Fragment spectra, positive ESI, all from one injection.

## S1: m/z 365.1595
365.159 | 100 (C19H25O7+ (precursor)); 347.149 | 55 (C19H23O6+ (H2O lost)); 287.128 | 54 (C17H19O4+ (C2H6O3 lost)); 202.078 | 53; 319.154 | 44 (C18H23O5+ (CH2O2 lost)); 301.143 | 44 (C18H21O4+ (CH2O2 + H2O lost)); 245.117 | 35 (C15H17O3+); 259.133 | 35 (C16H19O3+); 305.139 | 33 (C17H21O5+ (C2H4O2 lost)); 241.122 | 31 (C16H17O2+); 329.139 | 31 (C19H21O5+ (2 H2O lost)); 273.112 | 29 (C16H17O4+ (C3H8O3 lost)); 227.107 | 27 (C15H15O2+); 231.102 | 27 (C14H15O3+)
Identity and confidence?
Composition C19H25O7+; not identified further. RT 5.2 min.

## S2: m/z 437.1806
437.178 | 100 (C22H29O9+ (precursor)); 202.078 | 94; 419.169 | 32 (C22H27O8+ (H2O lost)); 313.143 | 30 (C19H21O4+); 117.055 | 29 (C5H9O3+); 359.149 | 29 (C20H23O6+ (C2H6O3 lost)); 373.164 | 25 (C21H25O6+ (CH2O2 + H2O lost)); 359.113 | 25 (C19H19O7+ (C3H10O2 lost)); 387.143 | 25 (C21H23O7+ (CH6O2 lost)); 341.138 | 24 (C20H21O5+ (C2H8O4 lost)); 419.133 | 23; 391.175 | 22 (C21H27O7+ (CH2O2 lost)); 331.118 | 21 (C18H19O6+); 299.128 | 21 (C18H19O4+)
Identity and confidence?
Composition C22H29O9+; not identified further. RT 5.2 min.

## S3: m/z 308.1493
308.149 | 100 (C16H22NO5+ (precursor)); 258.112 | 72 (C15H16NO3+ (CH6O2 lost)); 276.123 | 41 (C15H18NO4+ (CH4O lost)); 150.091 | 26 (C9H12NO+); 290.138 | 13 (C16H20NO4+ (H2O lost)); 230.118 | 12 (C14H16NO2+ (C2H6O3 lost)); 202.078 | 10; 262.144 | 10 (C15H20NO3+ (CH2O2 lost)); 248.128 | 10 (C14H18NO3+ (C2H4O2 lost)); 202.123 | 7 (C13H16NO+); 153.055 | 7 (C8H9O3+); 248.092 | 7 (C13H14NO4+ (C3H8O lost)); 276.087 | 6; 234.113 | 6 (C13H16NO3+ (C3H6O2 lost))
Annotation?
Likely formula C16H21NO5 ([M+H]+, ion C16H22NO5+). RT 5.3 min.

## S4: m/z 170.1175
97.101 | 100 (C7H13+ (C2H3NO2 lost)); 125.096 | 96 (C8H13O+ (CH3NO lost)); 170.118 | 91 (C9H16NO2+ (precursor)); 107.085 | 81 (C8H11+ (CH5NO2 lost)); 83.086 | 68 (C6H11+ (C3H5NO2 lost)); 142.123 | 49 (C8H16NO+ (CO lost)); 135.080 | 48 (C9H11O+ (H2O + NH3 lost)); 124.112 | 46 (C8H14N+ (CH2O2 lost)); 55.054 | 36 (C4H7+); 152.107 | 30 (C9H14NO+ (H2O lost)); 79.054 | 29 (C6H7+ (C3H9NO2 lost)); 153.091 | 28 (C9H13O2+ (NH3 lost)); 67.054 | 18 (C5H7+); 93.070 | 15 (C7H9+ (C2H7NO2 lost))
Which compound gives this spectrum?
Composition C9H16NO2+; not identified further. May be an in-source fragment. RT 5.2 min.

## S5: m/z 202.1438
170.118 | 100 (C9H16NO2+ (CH4O lost)); 125.096 | 49 (C8H13O+ (C2H7NO2 lost)); 97.101 | 32 (C7H13+); 107.085 | 24 (C8H11+ (C2H9NO3 lost)); 135.080 | 20 (C9H11O+ (CH9NO2 lost)); 153.091 | 18 (C9H13O2+ (CH7NO lost)); 152.107 | 17 (C9H14NO+ (CH6O2 lost)); 142.123 | 17 (C8H16NO+ (C2H4O2 lost)); 83.086 | 13 (C6H11+); 124.112 | 6 (C8H14N+ (C2H6O3 lost)); 55.054 | 5 (C4H7+); 93.070 | 4; 79.054 | 4; 67.054 | 3
Best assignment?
Composition C10H20NO3+; not identified further. RT 5.2 min.

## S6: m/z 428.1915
393.155 | 100 (C20H25O8+ (H2O + NH3 lost)); 202.078 | 84; 347.149 | 60 (C19H23O6+ (CH7NO3 lost)); 375.144 | 55 (C20H23O7+ (2 H2O + NH3 lost)); 333.133 | 53 (C18H21O6+ (C2H9NO3 lost)); 411.166 | 50 (C20H27O9+ (NH3 lost)); 365.160 | 47 (C19H25O7+ (CH5NO2 lost)); 361.128 | 45 (C19H21O7+ (CH9NO2 lost)); 287.128 | 42 (C17H19O4+); 379.139 | 40 (C19H23O8+ (CH7NO lost)); 315.123 | 40 (C18H19O5+); 393.119 | 39; 351.144 | 39 (C18H23O7+ (C2H7NO2 lost)); 428.190 | 39 (C20H30NO9+ (precursor))
Annotation?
Composition C20H30NO9+; not identified further. RT 5.3 min.

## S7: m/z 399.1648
202.078 | 100; 399.163 | 38 (C19H27O9+ (precursor)); 303.123 | 29 (C17H19O5+ (C2H8O4 lost)); 261.112 | 27 (C15H17O4+); 275.128 | 23 (C16H19O4+); 321.133 | 23 (C17H21O6+ (C2H6O3 lost)); 243.102 | 21; 289.107 | 19 (C16H17O5+); 219.102 | 18 (C13H15O3+); 349.129 | 17 (C18H21O7+ (CH6O2 lost)); 229.086 | 17; 107.085 | 17 (C8H11+); 247.097 | 17 (C14H15O4+); 233.117 | 16 (C14H17O3+)
Identity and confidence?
Best ion formula, uncertain: C19H27O9+. RT 5.2 min.

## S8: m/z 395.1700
395.169 | 100 (C20H27O8+ (precursor)); 202.078 | 82; 331.154 | 49 (C19H23O5+ (CH2O2 + H2O lost)); 377.159 | 47 (C20H25O7+ (H2O lost)); 317.139 | 46 (C18H21O5+ (C2H6O3 lost)); 271.133 | 42 (C17H19O3+); 359.149 | 40 (C20H23O6+ (2 H2O lost)); 299.128 | 37 (C18H19O4+ (C2H8O4 lost)); 271.096 | 34; 317.103 | 33 (C17H17O6+ (C3H10O2 lost)); 257.117 | 32 (C16H17O3+); 345.133 | 31 (C19H21O6+ (CH6O2 lost)); 303.123 | 31 (C17H19O5+ (C3H8O3 lost)); 289.107 | 30 (C16H17O5+)
Which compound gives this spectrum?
Likely formula C20H26O8 ([M+H]+, ion C20H27O8+). RT 5.3 min.

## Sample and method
Mass spectrometer: Orbitrap Exploris 120
Preparation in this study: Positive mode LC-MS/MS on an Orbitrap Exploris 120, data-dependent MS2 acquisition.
Sample: method: positive mode, MS2, Orbitrap Exploris 120; material: marine dissolved organic matter
Dataset: DOM Interlab LCMS Study - Lab 19
Repository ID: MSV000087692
